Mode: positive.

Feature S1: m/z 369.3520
(95.086,100) C7H11+
(109.101,93) C8H13+
(97.101,65) C7H13+
(352.357,54)
(123.117,46) C9H15+
(161.133,45) C12H17+
(147.117,45) C11H15+
(111.117,43) C8H15+
(135.117,36) C10H15+
(162.136,28)
-> The ion is C27H45+. (p = 0.97). Retention time: 2280 s.

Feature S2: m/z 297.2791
(297.279,100) C19H37O2+ precursor
(279.269,86) C19H35O+ (H2O lost)
(95.086,60) C7H11+
(91.054,60) C7H7+
(109.101,46) C8H13+ (C11H24O2 lost)
(193.102,42)
(97.101,35) C7H13+
(135.117,25) C10H15+ (C9H22O2 lost)
(121.102,21) C9H13+ (C10H24O2 lost)
(123.117,21) C9H15+ (C10H22O2 lost)
-> C19H37O2+; most likely C19H36O2 as [M+H]+. No structure assigned. (p = 0.83). Retention time: 1765 s.

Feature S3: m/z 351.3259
(137.133,100) C10H17+
(109.101,88) C8H13+
(95.086,79) C7H11+
(123.117,74) C9H15+
(113.060,66) C6H9O2+
(183.138,54) C11H19O2+ (C12H24 lost)
(97.101,40) C7H13+
(151.148,32) C11H19+
(141.091,31) C8H13O2+
(165.127,26) C11H17O+ (C12H26O lost)
-> The ion is C23H43O2+. (p = 0.98). Retention time: 2205 s.

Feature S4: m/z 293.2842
(293.284,100) C20H37O+ precursor
(109.101,20) C8H13+ (C12H24O lost)
(123.117,19) C9H15+ (C11H22O lost)
(95.086,14) C7H11+ (C13H26O lost)
(97.101,14) C7H13+ (C13H24O lost)
(125.096,13) C8H13O+ (C12H24 lost)
(167.143,13) C11H19O+ (C9H18 lost)
(97.065,11) C6H9O+ (C14H28 lost)
(111.117,9) C8H15+ (C12H22O lost)
(137.133,9) C10H17+ (C10H20O lost)
-> Level 3: related to the [M+H-H2O]+ ion of Lactobacillic acid, CCCCCCC1CC1CCCCCCCCCC(=O)O, with +CH2 (+14.0157 Da). That gives C20H37O+. Probably one more CH2 (methylated form or homolog); the site is not known. The scaffold is a hypothesis. Retention time: 1773 s.

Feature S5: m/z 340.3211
(298.311,100) C19H40NO+ (C2H2O lost)
(340.326,23)
(102.055,4)
(109.101,3)
(95.086,3)
(280.300,2)
(322.310,2)
(97.101,2)
(281.284,1)
(111.117,1)
-> The ion is C21H42NO2+. (p = 1.00). Retention time: 1820 s.

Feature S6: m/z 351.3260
(137.133,100) C10H17+
(109.101,99) C8H13+
(123.117,92) C9H15+
(95.086,79) C7H11+
(183.138,71) C11H19O2+ (C12H24 lost)
(351.326,61) C23H43O2+ precursor
(151.148,51) C11H19+
(333.316,49) C23H41O+ (H2O lost)
(111.117,42) C8H15+
(97.101,40) C7H13+
-> The ion is C23H43O2+. (p = 0.98). Retention time: 2263 s.

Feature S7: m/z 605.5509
(605.551,100) C39H73O4+ precursor
(95.086,39) C7H11+
(109.101,29) C8H13+
(97.101,21) C7H13+
(265.253,18) C18H33O+
(123.117,16) C9H15+
(121.101,16) C9H13+
(135.117,15) C10H15+
(111.117,13) C8H15+
(149.133,9) C11H17+
-> The ion is C39H73O4+. Likely class: Glycerolipids. (p = 1.00). Retention time: 2256 s.

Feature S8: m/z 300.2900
(300.292,100) C18H38NO2+ precursor
(282.279,71) C18H36NO+ (H2O lost)
(238.252,35) C16H32N+ (C2H6O2 lost)
(270.280,19) C17H36NO+ (CH2O lost)
(282.316,17)
(140.144,9) C9H18N+ (C9H20O2 lost)
(263.733,8)
(179.058,7)
(167.795,6)
(218.120,5)
-> C18H38NO2+; most likely C18H37NO2 as [M+H]+. No structure assigned. (p = 0.95). Retention time: 1823 s.

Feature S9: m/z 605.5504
(605.552,100) C39H73O4+ precursor
(95.086,39) C7H11+
(109.101,29) C8H13+
(97.101,24) C7H13+
(265.253,17) C18H33O+
(121.101,17) C9H13+
(135.117,15) C10H15+
(123.117,14) C9H15+
(111.117,12) C8H15+
(149.132,9) C11H17+
-> The ion is C39H73O4+. Likely class: Glycerolipids. (p = 0.96). Retention time: 1929 s.

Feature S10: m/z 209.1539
(209.154,100) C13H21O2+ precursor
(95.086,19) C7H11+ (C6H10O2 lost)
(173.133,18) C13H17+ (2 H2O lost)
(191.143,16) C13H19O+ (H2O lost)
(149.133,13) C11H17+ (C2H4O2 lost)
(107.086,9) C8H11+ (C5H10O2 lost)
(163.148,8) C12H19+ (CH2O2 lost)
(109.101,6) C8H13+ (C5H8O2 lost)
(131.086,5) C10H11+ (C3H10O2 lost)
(93.070,5) C7H9+ (C6H12O2 lost)
-> The ion is C13H21O2+. (p = 1.00). Retention time: 1859 s.

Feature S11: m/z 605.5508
(95.086,100) C7H11+
(109.101,65) C8H13+
(97.101,46) C7H13+
(121.101,42) C9H13+
(135.117,36) C10H15+
(123.117,26) C9H15+
(111.117,23) C8H15+
(93.070,17) C7H9+
(149.133,16) C11H17+
(107.086,15) C8H11+
-> The ion is C39H73O4+. Likely class: Glycerolipids. (p = 1.00). Retention time: 2129 s.

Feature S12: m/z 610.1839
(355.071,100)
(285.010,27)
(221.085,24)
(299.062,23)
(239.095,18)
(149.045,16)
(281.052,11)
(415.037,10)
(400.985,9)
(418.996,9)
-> Not annotated. Retention time: 1964 s.

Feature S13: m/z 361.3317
(101.060,100) C5H9O2+
(137.081,69) C5H13O4+
(119.070,65) C5H11O3+
(97.102,17) C7H13+
(359.255,11)
(111.117,10) C8H15+
(133.996,7)
(305.092,6)
(109.101,5) C8H13+
(95.085,5) C7H11+
-> Best formula C21H44O4 as [M+H]+; not identified further. Retention time: 1876 s.

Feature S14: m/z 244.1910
(163.148,100) C12H19+ (CH7NO3 lost)
(97.101,57) C7H13+ (C6H13NO3 lost)
(181.159,54) C12H21O+ (CH5NO2 lost)
(121.101,40) C9H13+ (C4H13NO3 lost)
(107.086,33) C8H11+ (C5H15NO3 lost)
(95.086,26) C7H11+ (C6H15NO3 lost)
(111.081,19) C7H11O+ (C6H15NO2 lost)
(133.101,16) C10H13+ (C3H13NO3 lost)
(97.065,14) C6H9O+ (C7H17NO2 lost)
(93.070,13) C7H9+ (C6H17NO3 lost)
-> The ion is C13H26NO3+. (p = 1.00). Retention time: 1743 s.

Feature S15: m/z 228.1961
(175.148,100) C13H19+ (2 H2O + NH3 lost)
(210.186,65) C13H24NO+ (H2O lost)
(228.196,65) C13H26NO2+ precursor
(95.086,60) C7H11+ (C6H15NO2 lost)
(193.159,59) C13H21O+ (H2O + NH3 lost)
(109.101,55) C8H13+ (C5H13NO2 lost)
(211.170,28) C13H23O2+ (NH3 lost)
(97.101,24) C7H13+ (C6H13NO2 lost)
(133.101,18) C10H13+ (C3H13NO2 lost)
(151.148,15) C11H19+ (C2H7NO2 lost)
-> The ion is C13H26NO2+. Likely class: Fatty Acyls. (p = 1.00). Retention time: 1842 s.

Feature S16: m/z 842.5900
(184.074,100)
(657.582,36) C43H77O4+ (C3H8NO6P lost)
(207.998,13)
(842.592,7) C46H85NO10P+ precursor
(185.077,5)
(635.593,4)
(659.524,2)
(744.626,2)
(723.497,2)
(782.559,2)
-> Level 3: PS 40:3 | C46H84NO10P | [M+H]+. Sum composition; the individual chains are not resolved. Retention time: 2070 s.

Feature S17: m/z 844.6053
(184.074,100)
(659.596,47) C43H79O4+ (C3H8NO6P lost)
(818.259,7)
(150.815,6)
(804.426,6)
(106.898,6)
(607.183,6)
(422.940,6)
(770.484,5)
(263.746,5)
-> PS 40:2, C46H86NO10P, [M+H]+; phosphatidylserine by its class-specific fragments. Retention time: 2024 s.

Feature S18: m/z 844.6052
(184.073,100)
(659.598,34) C43H79O4+ (C3H8NO6P lost)
(170.063,6)
(279.006,5) C12H8O6P+
(757.407,5)
(368.730,5)
(261.795,5)
(429.161,5)
(162.164,5)
(686.076,5)
-> Level 3: PS 40:2 | C46H86NO10P | [M+H]+. Only the total of carbons and double bonds is known. Retention time: 1937 s.

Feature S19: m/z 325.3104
(105.070,100) C8H9+
(105.034,71)
(95.086,66) C7H11+
(109.101,63) C8H13+
(325.306,60)
(123.117,43) C9H15+
(97.101,43) C7H13+
(91.054,36) C7H7+
(121.101,31) C9H13+
(307.300,30) C21H39O+ (H2O lost)
-> The ion is C21H41O2+. (p = 0.93). Retention time: 1946 s.

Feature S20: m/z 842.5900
(184.074,100)
(657.581,55) C43H77O4+ (C3H8NO6P lost)
(207.998,13)
(296.761,4)
(261.085,4)
(525.314,4)
(449.348,4) C24H49O7+
(504.959,4)
(213.132,4)
(105.946,4)
-> phosphatidylserine; PS 40:3; C46H84NO10P; [M+H]+. Retention time: 2260 s.

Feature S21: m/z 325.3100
(109.101,100) C8H13+
(95.086,76) C7H11+
(123.117,55) C9H15+
(97.101,51) C7H13+
(105.034,51)
(149.133,44) C11H17+ (C10H24O2 lost)
(111.117,36) C8H15+
(121.101,35) C9H13+
(135.117,30) C10H15+ (C11H26O2 lost)
(151.148,30) C11H19+ (C10H22O2 lost)
-> C21H41O2+; most likely C21H40O2 as [M+H]+. No structure assigned. (p = 0.89). Retention time: 1774 s.

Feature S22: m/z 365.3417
(113.060,100) C6H9O2+
(123.117,87) C9H15+
(109.101,77) C8H13+
(137.133,70) C10H17+
(151.148,56) C11H19+
(95.086,53) C7H11+
(123.081,42) C8H11O+
(137.096,40) C9H13O+
(97.101,36) C7H13+
(155.107,35) C9H15O2+
-> The ion is C24H45O2+. (p = 0.96). Retention time: 2336 s.

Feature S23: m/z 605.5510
(605.552,100) C39H73O4+ precursor
(95.086,54) C7H11+
(109.101,39) C8H13+
(97.101,33) C7H13+
(121.101,27) C9H13+
(135.117,24) C10H15+
(265.253,20) C18H33O+
(123.117,19) C9H15+
(111.117,17) C8H15+
(149.133,12) C11H17+
-> The ion is C39H73O4+. Likely class: Glycerolipids. (p = 1.00). Retention time: 1863 s.

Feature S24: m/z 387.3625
(387.364,100) C27H47O+ precursor
(287.273,10) C21H35+ (C6H12O lost)
(109.101,10) C8H13+
(95.086,10) C7H11+
(149.133,8) C11H17+
(275.237,8) C19H31O+ (C8H16 lost)
(369.352,7) C27H45+ (H2O lost)
(123.117,6) C9H15+
(219.211,6) C16H27+ (C11H20O lost)
(233.227,6) C17H29+ (C10H18O lost)
-> The ion is C27H47O+. Likely class: Steroids and steroid derivatives. (p = 1.00). Retention time: 2279 s.

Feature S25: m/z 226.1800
(226.180,100) C13H24NO2+ precursor
(173.133,27) C13H17+ (2 H2O + NH3 lost)
(209.154,21) C13H21O2+ (NH3 lost)
(208.170,16) C13H22NO+ (H2O lost)
(163.148,16) C12H19+ (CH5NO2 lost)
(191.143,11) C13H19O+ (H2O + NH3 lost)
(167.155,11)
(180.175,11) C12H22N+ (CH2O2 lost)
(95.086,9) C7H11+ (C6H13NO2 lost)
(107.086,8) C8H11+ (C5H13NO2 lost)
-> The ion is C13H24NO2+. (p = 1.00). Retention time: 1855 s.

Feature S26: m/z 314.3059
(283.264,100) C18H35O2+ (CH5N lost)
(314.307,94) C19H40NO2+ precursor
(209.120,6)
(284.295,4)
(296.295,3)
(296.330,2)
(95.086,2)
(108.081,2)
(109.102,2)
(107.073,2)
-> The ion is C19H40NO2+. (p = 1.00). Retention time: 1902 s.

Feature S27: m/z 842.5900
(184.073,100)
(657.582,63) C43H77O4+ (C3H8NO6P lost)
(207.999,14)
(202.820,5)
(185.078,5)
(128.953,5)
(595.402,5)
(769.747,4)
(471.222,4)
(141.148,4)
-> Lipid: PS 40:3 (C46H84NO10P, [M+H]+). Sum composition; the individual chains are not resolved. Retention time: 1976 s.

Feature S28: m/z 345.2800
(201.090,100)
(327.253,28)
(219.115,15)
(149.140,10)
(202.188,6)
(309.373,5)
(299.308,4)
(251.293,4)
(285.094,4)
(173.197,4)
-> No annotation. Retention time: 1942 s.

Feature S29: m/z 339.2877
(339.288,100) C21H39O3+ precursor
(95.086,7) C7H11+
(97.101,5) C7H13+
(109.101,5) C8H13+
(123.117,4) C9H15+
(121.101,4) C9H13+
(149.133,3) C11H17+ (C10H22O3 lost)
(135.117,3) C10H15+
(111.117,2) C8H15+
(137.133,2) C10H17+
-> The ion is C21H39O3+. (p = 0.99). Retention time: 1911 s.

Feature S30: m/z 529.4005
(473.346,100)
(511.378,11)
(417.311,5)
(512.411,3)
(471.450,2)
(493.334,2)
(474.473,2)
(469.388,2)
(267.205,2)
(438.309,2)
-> No annotation. Retention time: 2085 s.

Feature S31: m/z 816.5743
(184.074,100) C5H15NO4P+
(631.563,19)
(264.269,12) C18H34N+
(185.077,9)
(729.475,4) C39H70O10P+ (C5H13N lost)
(816.572,3) C44H83NO10P+ precursor
(641.001,3)
(800.196,2)
(339.661,2)
(106.897,2)
-> [M+H]+ of PS 38:2, C44H82NO10P. (p = 0.91). Retention time: 2212 s.

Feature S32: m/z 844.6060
(184.074,100)
(659.595,46) C43H79O4+ (C3H8NO6P lost)
(95.086,7) C7H11+
(601.229,4)
(123.116,4)
(321.317,4) C22H41O+
(327.947,4)
(768.371,4)
(107.084,4)
(301.832,3)
-> PS 40:2, C46H86NO10P, [M+H]+; phosphatidylserine by its class-specific fragments. Retention time: 1869 s.

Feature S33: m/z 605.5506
(605.551,100) C39H73O4+ precursor
(95.086,64) C7H11+
(109.101,43) C8H13+
(97.101,35) C7H13+
(121.101,27) C9H13+
(135.117,25) C10H15+
(265.253,24) C18H33O+
(123.117,23) C9H15+
(111.117,20) C8H15+
(149.133,12) C11H17+
-> The ion is C39H73O4+. Likely class: Glycerolipids. (p = 1.00). Retention time: 1801 s.

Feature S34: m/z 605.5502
(605.551,100) C39H73O4+ precursor
(95.086,39) C7H11+
(109.101,30) C8H13+
(97.101,25) C7H13+
(265.253,19) C18H33O+
(135.117,17) C10H15+
(121.101,15) C9H13+
(111.117,15) C8H15+
(123.117,15) C9H15+
(267.269,8) C18H35O+
-> The ion is C39H73O4+. Likely class: Glycerolipids. (p = 0.96). Retention time: 2194 s.

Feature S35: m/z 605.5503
(605.552,100) C39H73O4+ precursor
(95.086,69) C7H11+
(109.101,44) C8H13+
(97.101,34) C7H13+
(265.253,27) C18H33O+
(121.101,26) C9H13+
(123.117,26) C9H15+
(135.117,22) C10H15+
(111.117,18) C8H15+
(149.133,12) C11H17+
-> The ion is C39H73O4+. Likely class: Glycerolipids. (p = 1.00). Retention time: 2323 s.

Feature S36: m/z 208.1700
(208.170,100) C13H22NO+ precursor
(191.143,28) C13H19O+ (NH3 lost)
(173.133,20) C13H17+ (H2O + NH3 lost)
(163.148,5) C12H19+ (CH3NO lost)
(107.086,5) C8H11+ (C5H11NO lost)
(149.133,5) C11H17+ (C2H5NO lost)
(149.060,4)
(180.175,3) C12H22N+ (CO lost)
(95.086,3) C7H11+ (C6H11NO lost)
(130.074,2)
-> The ion is C13H22NO+. (p = 0.99). Retention time: 1758 s.

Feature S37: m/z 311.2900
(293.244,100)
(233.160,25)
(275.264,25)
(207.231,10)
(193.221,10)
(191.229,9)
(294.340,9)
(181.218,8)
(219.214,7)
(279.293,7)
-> Unassigned. Retention time: 1794 s.

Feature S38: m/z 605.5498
(95.086,100) C7H11+
(109.101,68) C8H13+
(97.101,50) C7H13+
(121.101,40) C9H13+
(135.117,36) C10H15+
(605.554,27) C39H73O4+ precursor
(123.117,26) C9H15+
(111.117,25) C8H15+
(107.086,18) C8H11+
(149.133,16) C11H17+
-> The ion is C39H73O4+. Likely class: Glycerolipids. (p = 0.96). Retention time: 1997 s.

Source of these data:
Source: Homo sapiens
Mass spectrometer: LTQ Orbitrap Velos
Study design: Lipidomics of primary human airway epithelial cells infected with recombinant icMERS-CoV or mock-treated, sampled over a 0 to 48 h time course. The design compares infected with time-matched mock cells to define the host lipid response.
Preparation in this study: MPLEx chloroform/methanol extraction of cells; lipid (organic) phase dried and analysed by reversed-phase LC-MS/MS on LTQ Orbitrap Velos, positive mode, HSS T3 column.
Sample: treatment: mock infection; material: primary human airway epithelial cells; extract: MPLEx chloroform/methanol, lipid phase; method: lipidomics, positive mode, LC-MS/MS, LTQ Orbitrap Velos; time: 0 h
Project: Primary human airway epithelial cells lipidome response to an icMERS coronavirus
